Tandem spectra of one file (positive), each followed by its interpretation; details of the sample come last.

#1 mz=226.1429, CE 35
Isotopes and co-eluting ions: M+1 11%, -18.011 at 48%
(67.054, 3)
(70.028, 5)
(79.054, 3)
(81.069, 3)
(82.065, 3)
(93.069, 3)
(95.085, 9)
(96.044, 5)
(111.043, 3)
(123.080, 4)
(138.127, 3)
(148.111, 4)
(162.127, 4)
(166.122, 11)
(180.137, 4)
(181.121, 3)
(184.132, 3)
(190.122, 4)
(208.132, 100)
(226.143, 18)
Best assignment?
Likely formula C12H19NO3 ([M+H]+, ion C12H20NO3+). (p = 0.90). RT 2.4 min.
Peaks:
226.143 = C12H20NO3+ (precursor)
208.132 = C12H18NO2+ loss of H2O
190.122 = C12H16NO+ loss of 2 H2O
166.122 = C10H16NO+ loss of C2H4O2
162.127 = C11H16N+ loss of CH2O2 + H2O
148.111 = C10H14N+ loss of C2H6O3
96.044 = C5H6NO+
95.085 = C7H11+
70.028 = C3H4NO+

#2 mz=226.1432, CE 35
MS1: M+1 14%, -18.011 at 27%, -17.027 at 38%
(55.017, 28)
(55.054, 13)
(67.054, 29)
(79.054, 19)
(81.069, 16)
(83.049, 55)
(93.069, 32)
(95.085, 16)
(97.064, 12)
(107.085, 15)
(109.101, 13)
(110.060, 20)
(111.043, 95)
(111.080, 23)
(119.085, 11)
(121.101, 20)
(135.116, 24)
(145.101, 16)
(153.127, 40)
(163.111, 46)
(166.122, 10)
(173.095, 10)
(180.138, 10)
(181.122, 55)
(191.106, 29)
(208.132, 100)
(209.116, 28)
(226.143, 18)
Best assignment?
Ion formula C12H20NO3+; adduct and structure open. (p = 0.99). RT 2.3 min.
Peaks:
226.143 = C12H20NO3+ (precursor)
209.116 = C12H17O3+ loss of NH3
208.132 = C12H18NO2+ loss of H2O
191.106 = C12H15O2+ loss of H2O + NH3
181.122 = C11H17O2+ loss of CH3NO
180.138 = C11H18NO+ loss of CH2O2
173.095 = C12H13O+ loss of 2 H2O + NH3
166.122 = C10H16NO+ loss of C2H4O2
163.111 = C11H15O+ loss of CH5NO2
153.127 = C10H17O+ loss of C2H3NO2
145.101 = C11H13+ loss of CH7NO3
135.116 = C10H15+ loss of C2H5NO3
121.101 = C9H13+
119.085 = C9H11+
111.080 = C7H11O+
111.043 = C6H7O2+
110.060 = C6H8NO+
109.101 = C8H13+
107.085 = C8H11+
97.064 = C6H9O+
95.085 = C7H11+
93.069 = C7H9+
83.049 = C5H7O+
81.069 = C6H9+
79.054 = C6H7+
67.054 = C5H7+
55.054 = C4H7+
55.017 = C3H3O+

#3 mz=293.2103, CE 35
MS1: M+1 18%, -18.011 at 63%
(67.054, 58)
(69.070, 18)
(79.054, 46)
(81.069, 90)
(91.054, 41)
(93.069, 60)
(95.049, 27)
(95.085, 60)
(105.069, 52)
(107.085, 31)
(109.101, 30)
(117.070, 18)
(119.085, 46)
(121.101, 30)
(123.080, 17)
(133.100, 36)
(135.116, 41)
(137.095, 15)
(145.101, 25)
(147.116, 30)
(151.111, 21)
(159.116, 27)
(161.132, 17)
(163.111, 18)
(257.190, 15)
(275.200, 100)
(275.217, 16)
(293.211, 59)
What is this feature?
Ion formula C18H29O3+; adduct and structure open. (p = 1.00). RT 2.4 min.
Peaks:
293.211 = C18H29O3+ (precursor)
275.200 = C18H27O2+ loss of H2O
257.190 = C18H25O+ loss of 2 H2O
163.111 = C11H15O+
161.132 = C12H17+
159.116 = C12H15+
151.111 = C10H15O+
147.116 = C11H15+
145.101 = C11H13+
137.095 = C9H13O+
135.116 = C10H15+
133.100 = C10H13+
123.080 = C8H11O+
121.101 = C9H13+
119.085 = C9H11+
117.070 = C9H9+
109.101 = C8H13+
107.085 = C8H11+
105.069 = C8H9+
95.085 = C7H11+
95.049 = C6H7O+
93.069 = C7H9+
91.054 = C7H7+
81.069 = C6H9+
79.054 = C6H7+
69.070 = C5H9+
67.054 = C5H7+

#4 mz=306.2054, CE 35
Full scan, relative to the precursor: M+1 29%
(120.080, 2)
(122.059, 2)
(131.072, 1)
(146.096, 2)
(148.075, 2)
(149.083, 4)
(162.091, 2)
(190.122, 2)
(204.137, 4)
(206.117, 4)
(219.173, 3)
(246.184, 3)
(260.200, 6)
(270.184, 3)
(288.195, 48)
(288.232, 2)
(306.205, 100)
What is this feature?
Ion formula C18H28NO3+; adduct and structure open. (p = 1.00). RT 2.4 min.
Peaks:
306.205 = C18H28NO3+ (precursor)
288.195 = C18H26NO2+ loss of H2O
270.184 = C18H24NO+ loss of 2 H2O
260.200 = C17H26NO+ loss of CH2O2
246.184 = C16H24NO+ loss of C2H4O2
219.173 = C15H23O+ loss of C3H5NO2
206.117 = C12H16NO2+
204.137 = C13H18NO+
148.075 = C9H10NO+
146.096 = C10H12N+

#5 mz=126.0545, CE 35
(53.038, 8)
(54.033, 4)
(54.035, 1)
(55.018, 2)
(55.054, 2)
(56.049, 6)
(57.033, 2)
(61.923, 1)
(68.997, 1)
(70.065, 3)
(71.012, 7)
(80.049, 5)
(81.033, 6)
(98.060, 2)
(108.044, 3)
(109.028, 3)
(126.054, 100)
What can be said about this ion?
Likely formula C6H7NO2 ([M+H]+, ion C6H8NO2+). (p = 0.99). RT 2.4 min.
Possible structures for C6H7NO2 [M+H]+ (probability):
2-methyl-4H-1,4-oxazepin-5-one, CC1=CNC(=O)C=CO1, p=6%
Cc1occc(=O)c1N (in silico), p=4%
Cc1c(N)occc1=O (in silico), p=3%
not listed, p=87%
Peaks:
126.054 = C6H8NO2+ (precursor)
109.028 = C6H5O2+ loss of NH3
108.044 = C6H6NO+ loss of H2O
98.060 = C5H8NO+ loss of CO
81.033 = C5H5O+ loss of CH3NO
80.049 = C5H6N+ loss of CH2O2
71.012 = C3H3O2+ loss of C3H5N
70.065 = C4H8N+ loss of C2O2
68.997 = C3HO2+ loss of C3H7N
57.033 = C3H5O+ loss of C3H3NO
56.049 = C3H6N+ loss of C3H2O2
55.054 = C4H7+ loss of C2HNO2
55.018 = C3H3O+ loss of C3H5NO
54.033 = C3H4N+ loss of C3H4O2
53.038 = C4H5+ loss of C2H3NO2

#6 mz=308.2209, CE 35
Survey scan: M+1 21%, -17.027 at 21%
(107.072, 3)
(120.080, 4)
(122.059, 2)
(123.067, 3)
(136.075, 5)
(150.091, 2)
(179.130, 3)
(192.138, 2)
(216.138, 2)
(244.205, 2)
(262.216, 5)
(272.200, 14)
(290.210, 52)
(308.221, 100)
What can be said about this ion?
Likely formula C18H29NO3 ([M+H]+, ion C18H30NO3+). (p = 0.94). RT 2.4 min.
Peaks:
308.221 = C18H30NO3+ (precursor)
290.210 = C18H28NO2+ loss of H2O
272.200 = C18H26NO+ loss of 2 H2O
262.216 = C17H28NO+ loss of CH2O2
244.205 = C17H26N+ loss of CH2O2 + H2O
192.138 = C12H18NO+
136.075 = C8H10NO+
122.059 = C7H8NO+
120.080 = C8H10N+

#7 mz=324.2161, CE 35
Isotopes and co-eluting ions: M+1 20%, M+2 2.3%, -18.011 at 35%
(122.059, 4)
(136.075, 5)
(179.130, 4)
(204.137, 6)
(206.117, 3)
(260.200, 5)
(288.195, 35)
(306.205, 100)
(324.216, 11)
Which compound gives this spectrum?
Likely formula C18H29NO4 ([M+H]+, ion C18H30NO4+). (p = 0.99). RT 2.4 min.
Peaks:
324.216 = C18H30NO4+ (precursor)
306.205 = C18H28NO3+ loss of H2O
288.195 = C18H26NO2+ loss of 2 H2O
260.200 = C17H26NO+ loss of CH2O2 + H2O
204.137 = C13H18NO+
136.075 = C8H10NO+

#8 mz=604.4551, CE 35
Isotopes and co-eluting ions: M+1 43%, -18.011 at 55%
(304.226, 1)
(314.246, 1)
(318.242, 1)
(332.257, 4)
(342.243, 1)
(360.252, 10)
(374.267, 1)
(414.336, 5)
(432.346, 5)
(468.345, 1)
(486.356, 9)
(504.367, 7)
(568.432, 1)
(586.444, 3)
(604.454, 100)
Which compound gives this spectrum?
Best ion formula, uncertain: C36H62NO6+. This ion alone may not settle the call. (p = 0.61). RT 2.4 min.
Peaks:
604.454 = C36H62NO6+ (precursor)
586.444 = C36H60NO5+ loss of H2O
568.432 = C36H58NO4+ loss of 2 H2O
504.367 = C30H50NO5+
486.356 = C30H48NO4+
432.346 = C27H46NO3+
414.336 = C27H44NO2+
374.267 = C23H36NO3+
360.252 = C22H34NO3+
332.257 = C21H34NO2+
318.242 = C20H32NO2+
314.246 = C21H32NO+
304.226 = C19H30NO2+

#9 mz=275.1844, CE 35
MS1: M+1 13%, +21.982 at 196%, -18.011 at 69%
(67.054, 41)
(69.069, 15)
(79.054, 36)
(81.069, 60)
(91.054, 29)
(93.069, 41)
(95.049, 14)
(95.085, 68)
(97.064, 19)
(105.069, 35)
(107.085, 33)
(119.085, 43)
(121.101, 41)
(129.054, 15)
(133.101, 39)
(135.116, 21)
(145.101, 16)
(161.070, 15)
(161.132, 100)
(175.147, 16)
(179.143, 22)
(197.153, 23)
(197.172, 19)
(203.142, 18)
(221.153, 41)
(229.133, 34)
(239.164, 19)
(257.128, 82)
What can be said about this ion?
Likely formula C14H26O5 ([M+H]+, ion C14H27O5+). (p = 0.92). RT 2.4 min.
Peaks:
239.164 = C14H23O3+ loss of 2 H2O
221.153 = C14H21O2+ loss of 3 H2O
203.142 = C14H19O+ loss of H8O4
197.153 = C12H21O2+ loss of C2H6O3
179.143 = C12H19O+ loss of C2H8O4
175.147 = C13H19+
161.132 = C12H17+
145.101 = C11H13+
135.116 = C10H15+
133.101 = C10H13+
129.054 = C6H9O3+
121.101 = C9H13+
119.085 = C9H11+
107.085 = C8H11+
105.069 = C8H9+
97.064 = C6H9O+
95.085 = C7H11+
95.049 = C6H7O+
93.069 = C7H9+
91.054 = C7H7+
81.069 = C6H9+
79.054 = C6H7+
69.069 = C5H9+
67.054 = C5H7+

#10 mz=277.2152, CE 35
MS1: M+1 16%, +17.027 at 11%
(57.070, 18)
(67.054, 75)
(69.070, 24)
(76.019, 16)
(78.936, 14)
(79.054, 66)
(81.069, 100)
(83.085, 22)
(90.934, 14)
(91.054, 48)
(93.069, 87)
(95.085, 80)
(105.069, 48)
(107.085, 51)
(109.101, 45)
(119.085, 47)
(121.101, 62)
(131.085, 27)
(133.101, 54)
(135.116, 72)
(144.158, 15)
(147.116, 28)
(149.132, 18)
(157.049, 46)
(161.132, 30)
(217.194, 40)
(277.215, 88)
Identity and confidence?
Ion formula C18H29O2+; adduct and structure open. (p = 1.00). RT 2.4 min.
Peaks:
277.215 = C18H29O2+ (precursor)
217.194 = C16H25+ loss of C2H4O2
161.132 = C12H17+
149.132 = C11H17+
147.116 = C11H15+
135.116 = C10H15+
133.101 = C10H13+
131.085 = C10H11+
121.101 = C9H13+
119.085 = C9H11+
109.101 = C8H13+
107.085 = C8H11+
105.069 = C8H9+
95.085 = C7H11+
93.069 = C7H9+
91.054 = C7H7+
83.085 = C6H11+
81.069 = C6H9+
79.054 = C6H7+
69.070 = C5H9+
67.054 = C5H7+
57.070 = C4H9+

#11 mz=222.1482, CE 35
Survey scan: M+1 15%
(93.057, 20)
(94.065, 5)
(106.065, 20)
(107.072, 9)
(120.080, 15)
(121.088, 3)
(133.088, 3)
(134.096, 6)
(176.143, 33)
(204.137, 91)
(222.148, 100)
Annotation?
Ion formula C13H20NO2+; adduct and structure open. (p = 1.00). RT 2.3 min.
Peaks:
222.148 = C13H20NO2+ (precursor)
204.137 = C13H18NO+ loss of H2O
176.143 = C12H18N+ loss of CH2O2
134.096 = C9H12N+ loss of C4H8O2
120.080 = C8H10N+
107.072 = C7H9N+•
106.065 = C7H8N+
94.065 = C6H8N+
93.057 = C6H7N+•

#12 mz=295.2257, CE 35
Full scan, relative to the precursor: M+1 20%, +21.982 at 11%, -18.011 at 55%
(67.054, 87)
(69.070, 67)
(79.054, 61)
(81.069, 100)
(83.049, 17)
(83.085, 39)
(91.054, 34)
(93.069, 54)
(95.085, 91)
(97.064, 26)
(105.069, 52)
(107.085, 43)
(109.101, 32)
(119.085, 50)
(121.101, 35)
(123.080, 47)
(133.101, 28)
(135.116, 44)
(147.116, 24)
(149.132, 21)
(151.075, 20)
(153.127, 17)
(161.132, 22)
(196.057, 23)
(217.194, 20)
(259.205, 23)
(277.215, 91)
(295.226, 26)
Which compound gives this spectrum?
Ion formula C18H31O3+; adduct and structure open. (p = 1.00). RT 2.4 min.
Peaks:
295.226 = C18H31O3+ (precursor)
277.215 = C18H29O2+ loss of H2O
259.205 = C18H27O+ loss of 2 H2O
217.194 = C16H25+ loss of C2H6O3
161.132 = C12H17+
153.127 = C10H17O+
151.075 = C9H11O2+
149.132 = C11H17+
147.116 = C11H15+
135.116 = C10H15+
133.101 = C10H13+
123.080 = C8H11O+
121.101 = C9H13+
119.085 = C9H11+
109.101 = C8H13+
107.085 = C8H11+
105.069 = C8H9+
97.064 = C6H9O+
95.085 = C7H11+
93.069 = C7H9+
91.054 = C7H7+
83.085 = C6H11+
83.049 = C5H7O+
81.069 = C6H9+
79.054 = C6H7+
69.070 = C5H9+
67.054 = C5H7+

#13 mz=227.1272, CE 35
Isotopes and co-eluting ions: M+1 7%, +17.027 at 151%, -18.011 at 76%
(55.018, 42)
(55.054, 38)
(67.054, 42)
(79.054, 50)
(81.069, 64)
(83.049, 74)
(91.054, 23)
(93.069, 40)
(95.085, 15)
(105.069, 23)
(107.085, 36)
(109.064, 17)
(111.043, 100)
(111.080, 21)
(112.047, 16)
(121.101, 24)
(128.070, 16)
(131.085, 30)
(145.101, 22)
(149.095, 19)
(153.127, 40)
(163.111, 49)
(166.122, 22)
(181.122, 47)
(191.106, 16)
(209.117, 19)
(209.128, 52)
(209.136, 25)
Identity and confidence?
Ion formula C12H19O4+; adduct and structure open. (p = 1.00). RT 2.3 min.
Peaks:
209.117 = C12H17O3+ loss of H2O
191.106 = C12H15O2+ loss of 2 H2O
181.122 = C11H17O2+ loss of CH2O2
163.111 = C11H15O+ loss of CH2O2 + H2O
153.127 = C10H17O+ loss of C2H2O3
149.095 = C10H13O+ loss of C2H6O3
145.101 = C11H13+ loss of CH6O4
131.085 = C10H11+ loss of C2H8O4
121.101 = C9H13+
111.080 = C7H11O+
111.043 = C6H7O2+
109.064 = C7H9O+
107.085 = C8H11+
105.069 = C8H9+
95.085 = C7H11+
93.069 = C7H9+
91.054 = C7H7+
83.049 = C5H7O+
81.069 = C6H9+
79.054 = C6H7+
67.054 = C5H7+
55.054 = C4H7+
55.018 = C3H3O+

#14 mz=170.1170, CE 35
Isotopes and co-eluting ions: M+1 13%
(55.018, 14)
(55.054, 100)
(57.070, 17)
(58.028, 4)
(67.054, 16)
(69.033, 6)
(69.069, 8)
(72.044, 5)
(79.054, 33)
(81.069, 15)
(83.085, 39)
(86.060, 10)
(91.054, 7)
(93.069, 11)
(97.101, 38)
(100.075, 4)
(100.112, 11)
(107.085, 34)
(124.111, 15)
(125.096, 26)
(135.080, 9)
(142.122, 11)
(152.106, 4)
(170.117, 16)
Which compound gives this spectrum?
Ion formula C9H16NO2+; adduct and structure open. (p = 1.00). RT 2.4 min.
Peaks:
170.117 = C9H16NO2+ (precursor)
142.122 = C8H16NO+ loss of CO
135.080 = C9H11O+ loss of H2O + NH3
125.096 = C8H13O+ loss of CH3NO
124.111 = C8H14N+ loss of CH2O2
107.085 = C8H11+ loss of CH5NO2
100.112 = C6H14N+ loss of C3H2O2
97.101 = C7H13+ loss of C2H3NO2
93.069 = C7H9+ loss of C2H7NO2
91.054 = C7H7+ loss of C2H9NO2
86.060 = C4H8NO+ loss of C5H8O
83.085 = C6H11+ loss of C3H5NO2
81.069 = C6H9+ loss of C3H7NO2
79.054 = C6H7+ loss of C3H9NO2
72.044 = C3H6NO+ loss of C6H10O
69.069 = C5H9+
69.033 = C4H5O+
67.054 = C5H7+
57.070 = C4H9+
55.054 = C4H7+
55.018 = C3H3O+

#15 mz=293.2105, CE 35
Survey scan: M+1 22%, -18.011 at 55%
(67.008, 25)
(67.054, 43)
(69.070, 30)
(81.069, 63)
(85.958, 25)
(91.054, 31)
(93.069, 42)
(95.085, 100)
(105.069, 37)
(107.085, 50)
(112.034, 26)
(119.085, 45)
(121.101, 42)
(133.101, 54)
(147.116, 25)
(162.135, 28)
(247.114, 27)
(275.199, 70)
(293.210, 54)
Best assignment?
Ion formula C18H29O3+; adduct and structure open. (p = 0.99). RT 2.5 min.
Peaks:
293.210 = C18H29O3+ (precursor)
275.199 = C18H27O2+ loss of H2O
147.116 = C11H15+
133.101 = C10H13+
121.101 = C9H13+
119.085 = C9H11+
107.085 = C8H11+
105.069 = C8H9+
95.085 = C7H11+
93.069 = C7H9+
91.054 = C7H7+
81.069 = C6H9+
69.070 = C5H9+
67.054 = C5H7+

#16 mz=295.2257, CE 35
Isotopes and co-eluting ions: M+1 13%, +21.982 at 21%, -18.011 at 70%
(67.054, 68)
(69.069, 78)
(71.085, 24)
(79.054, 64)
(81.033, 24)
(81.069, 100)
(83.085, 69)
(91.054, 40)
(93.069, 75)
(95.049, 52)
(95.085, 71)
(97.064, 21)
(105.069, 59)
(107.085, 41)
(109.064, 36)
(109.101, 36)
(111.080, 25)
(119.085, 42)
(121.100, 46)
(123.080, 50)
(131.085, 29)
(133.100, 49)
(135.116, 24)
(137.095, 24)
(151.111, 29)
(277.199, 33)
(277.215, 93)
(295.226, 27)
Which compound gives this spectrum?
Ion formula C18H31O3+; adduct and structure open. (p = 1.00). RT 2.4 min.
Peaks:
295.226 = C18H31O3+ (precursor)
277.215 = C18H29O2+ loss of H2O
151.111 = C10H15O+
137.095 = C9H13O+
135.116 = C10H15+
133.100 = C10H13+
131.085 = C10H11+
123.080 = C8H11O+
121.100 = C9H13+
119.085 = C9H11+
111.080 = C7H11O+
109.101 = C8H13+
109.064 = C7H9O+
107.085 = C8H11+
105.069 = C8H9+
97.064 = C6H9O+
95.085 = C7H11+
95.049 = C6H7O+
93.069 = C7H9+
91.054 = C7H7+
83.085 = C6H11+
81.069 = C6H9+
81.033 = C5H5O+
79.054 = C6H7+
71.085 = C5H11+
69.069 = C5H9+
67.054 = C5H7+

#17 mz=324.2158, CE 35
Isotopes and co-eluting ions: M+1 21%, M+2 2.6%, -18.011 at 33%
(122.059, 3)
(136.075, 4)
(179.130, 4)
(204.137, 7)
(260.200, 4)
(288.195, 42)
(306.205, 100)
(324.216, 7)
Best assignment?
Likely formula C18H29NO4 ([M+H]+, ion C18H30NO4+). (p = 0.99). RT 2.5 min.
Peaks:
324.216 = C18H30NO4+ (precursor)
306.205 = C18H28NO3+ loss of H2O
288.195 = C18H26NO2+ loss of 2 H2O
260.200 = C17H26NO+ loss of CH2O2 + H2O
204.137 = C13H18NO+
136.075 = C8H10NO+

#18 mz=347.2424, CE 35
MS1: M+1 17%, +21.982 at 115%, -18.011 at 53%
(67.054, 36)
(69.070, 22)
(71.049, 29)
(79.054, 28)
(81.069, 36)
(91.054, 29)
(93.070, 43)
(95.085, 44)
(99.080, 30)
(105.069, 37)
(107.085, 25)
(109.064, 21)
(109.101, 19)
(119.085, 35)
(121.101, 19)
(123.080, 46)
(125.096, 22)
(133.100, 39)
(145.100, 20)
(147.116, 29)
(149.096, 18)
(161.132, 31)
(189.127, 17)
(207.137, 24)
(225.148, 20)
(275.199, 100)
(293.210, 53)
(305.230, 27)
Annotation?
Likely formula C18H34O6 ([M+H]+, ion C18H35O6+). Likely class: Fatty Acyls. (p = 0.92). RT 2.5 min.
Peaks:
305.230 = C16H33O5+ loss of C2H2O
293.210 = C18H29O3+ loss of 3 H2O
275.199 = C18H27O2+ loss of H8O4
189.127 = C13H17O+
161.132 = C12H17+
149.096 = C10H13O+
147.116 = C11H15+
145.100 = C11H13+
133.100 = C10H13+
125.096 = C8H13O+
123.080 = C8H11O+
121.101 = C9H13+
119.085 = C9H11+
109.101 = C8H13+
109.064 = C7H9O+
107.085 = C8H11+
105.069 = C8H9+
99.080 = C6H11O+
95.085 = C7H11+
93.070 = C7H9+
91.054 = C7H7+
81.069 = C6H9+
79.054 = C6H7+
71.049 = C4H7O+
69.070 = C5H9+
67.054 = C5H7+

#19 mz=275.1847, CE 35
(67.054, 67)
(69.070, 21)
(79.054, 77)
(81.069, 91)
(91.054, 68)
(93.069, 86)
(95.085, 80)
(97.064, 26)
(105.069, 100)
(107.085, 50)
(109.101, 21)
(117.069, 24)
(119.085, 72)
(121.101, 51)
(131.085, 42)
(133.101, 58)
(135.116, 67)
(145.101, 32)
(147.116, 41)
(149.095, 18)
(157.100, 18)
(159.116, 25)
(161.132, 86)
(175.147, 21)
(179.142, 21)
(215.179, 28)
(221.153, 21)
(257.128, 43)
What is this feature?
Likely formula C14H26O5 ([M+H]+, ion C14H27O5+). (p = 0.94). RT 2.3 min.
Peaks:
221.153 = C14H21O2+ loss of 3 H2O
179.142 = C12H19O+ loss of C2H8O4
175.147 = C13H19+
161.132 = C12H17+
159.116 = C12H15+
157.100 = C12H13+
149.095 = C10H13O+
147.116 = C11H15+
145.101 = C11H13+
135.116 = C10H15+
133.101 = C10H13+
131.085 = C10H11+
121.101 = C9H13+
119.085 = C9H11+
117.069 = C9H9+
109.101 = C8H13+
107.085 = C8H11+
105.069 = C8H9+
97.064 = C6H9O+
95.085 = C7H11+
93.069 = C7H9+
91.054 = C7H7+
81.069 = C6H9+
79.054 = C6H7+
69.070 = C5H9+
67.054 = C5H7+

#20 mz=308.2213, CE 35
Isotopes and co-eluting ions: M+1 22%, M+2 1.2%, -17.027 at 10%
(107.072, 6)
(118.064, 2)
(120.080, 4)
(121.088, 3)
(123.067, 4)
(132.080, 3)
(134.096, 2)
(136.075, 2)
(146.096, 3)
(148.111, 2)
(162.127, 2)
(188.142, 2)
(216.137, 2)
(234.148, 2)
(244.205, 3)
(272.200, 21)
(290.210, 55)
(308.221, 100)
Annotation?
Likely formula C18H29NO3 ([M+H]+, ion C18H30NO3+). (p = 0.95). RT 2.4 min.
Peaks:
308.221 = C18H30NO3+ (precursor)
290.210 = C18H28NO2+ loss of H2O
272.200 = C18H26NO+ loss of 2 H2O
244.205 = C17H26N+ loss of CH2O2 + H2O
162.127 = C11H16N+
146.096 = C10H12N+
132.080 = C9H10N+
120.080 = C8H10N+
118.064 = C8H8N+
107.072 = C7H9N+•

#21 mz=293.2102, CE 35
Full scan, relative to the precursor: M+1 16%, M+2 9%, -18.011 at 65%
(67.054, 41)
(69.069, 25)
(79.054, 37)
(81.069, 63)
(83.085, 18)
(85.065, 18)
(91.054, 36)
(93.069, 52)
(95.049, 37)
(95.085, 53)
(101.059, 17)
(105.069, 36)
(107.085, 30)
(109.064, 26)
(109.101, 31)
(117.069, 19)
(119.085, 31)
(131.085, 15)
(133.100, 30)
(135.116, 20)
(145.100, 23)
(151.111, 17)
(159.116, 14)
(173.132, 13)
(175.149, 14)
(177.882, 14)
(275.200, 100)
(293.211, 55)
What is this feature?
Ion formula C18H29O3+; adduct and structure open. (p = 1.00). RT 2.4 min.
Peaks:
293.211 = C18H29O3+ (precursor)
275.200 = C18H27O2+ loss of H2O
173.132 = C13H17+
159.116 = C12H15+
151.111 = C10H15O+
145.100 = C11H13+
135.116 = C10H15+
133.100 = C10H13+
131.085 = C10H11+
119.085 = C9H11+
117.069 = C9H9+
109.101 = C8H13+
109.064 = C7H9O+
107.085 = C8H11+
105.069 = C8H9+
101.059 = C5H9O2+
95.085 = C7H11+
95.049 = C6H7O+
93.069 = C7H9+
91.054 = C7H7+
85.065 = C5H9O+
83.085 = C6H11+
81.069 = C6H9+
79.054 = C6H7+
69.069 = C5H9+
67.054 = C5H7+

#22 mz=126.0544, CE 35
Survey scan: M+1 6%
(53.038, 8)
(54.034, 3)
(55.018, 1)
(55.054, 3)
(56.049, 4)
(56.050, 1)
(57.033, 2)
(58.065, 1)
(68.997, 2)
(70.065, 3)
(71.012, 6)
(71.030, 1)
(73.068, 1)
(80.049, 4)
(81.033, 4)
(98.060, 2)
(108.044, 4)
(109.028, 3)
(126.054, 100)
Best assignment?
Ion formula C6H8NO2+; adduct and structure open. (p = 1.00). RT 2.4 min.
Peaks:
126.054 = C6H8NO2+ (precursor)
109.028 = C6H5O2+ loss of NH3
108.044 = C6H6NO+ loss of H2O
98.060 = C5H8NO+ loss of CO
81.033 = C5H5O+ loss of CH3NO
80.049 = C5H6N+ loss of CH2O2
71.012 = C3H3O2+ loss of C3H5N
70.065 = C4H8N+ loss of C2O2
68.997 = C3HO2+ loss of C3H7N
57.033 = C3H5O+ loss of C3H3NO
56.049 = C3H6N+ loss of C3H2O2
55.054 = C4H7+ loss of C2HNO2
55.018 = C3H3O+ loss of C3H5NO
54.034 = C3H4N+ loss of C3H4O2
53.038 = C4H5+ loss of C2H3NO2

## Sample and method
Organism or sample type: Homo sapiens
Acquired on: Obitrap ID-X Tribrid
Sample: method: HILIC, positive ESI, metabolomics; decomposition stage: Skeletonised; time: 872 days post-mortem; material: tibial bone; clinical group: deceased body donor
Title: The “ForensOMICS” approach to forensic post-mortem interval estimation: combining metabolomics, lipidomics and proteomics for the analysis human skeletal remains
